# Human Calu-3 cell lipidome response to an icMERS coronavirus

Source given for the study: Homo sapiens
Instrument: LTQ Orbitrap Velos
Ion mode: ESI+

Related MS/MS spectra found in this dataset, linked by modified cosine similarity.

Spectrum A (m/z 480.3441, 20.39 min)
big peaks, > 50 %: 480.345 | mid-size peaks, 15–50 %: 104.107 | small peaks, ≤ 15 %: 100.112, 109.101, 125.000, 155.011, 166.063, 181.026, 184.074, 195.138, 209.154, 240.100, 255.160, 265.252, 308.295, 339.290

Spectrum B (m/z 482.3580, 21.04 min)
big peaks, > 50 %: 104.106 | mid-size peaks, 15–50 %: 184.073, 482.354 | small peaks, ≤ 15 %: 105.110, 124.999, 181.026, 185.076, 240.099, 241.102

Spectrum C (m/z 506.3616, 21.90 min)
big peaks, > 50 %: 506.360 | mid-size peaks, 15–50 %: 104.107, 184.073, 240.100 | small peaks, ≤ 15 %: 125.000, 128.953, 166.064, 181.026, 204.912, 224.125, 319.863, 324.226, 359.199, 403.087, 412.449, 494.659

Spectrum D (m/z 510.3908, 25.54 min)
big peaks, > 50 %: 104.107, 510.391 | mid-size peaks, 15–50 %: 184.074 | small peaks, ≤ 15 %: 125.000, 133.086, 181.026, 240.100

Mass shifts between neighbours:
D - B: 28.033 (+C2H4)
B - A: 2.014 (+H2)
C - A: 26.018 (+C2H2)

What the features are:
B: Diagnostic: 184.073 phosphocholine head group, 104.106 choline. Lipid LPC O-16:0 (C24H52NO6P, [M+H]+), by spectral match.
D: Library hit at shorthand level: LPC O-18:0 | C26H56NO6P | [M+H]+. Branching and the place of the chain on the backbone are not determined.
A: Level 3: C24H50NO6P | [M+H]+ | LPC O-16:1 or isomer. The chain is known only by its carbons and double bonds.
C: [M+H]+ of LPC O-18:2, C26H52NO6P. Confidence 0.92.
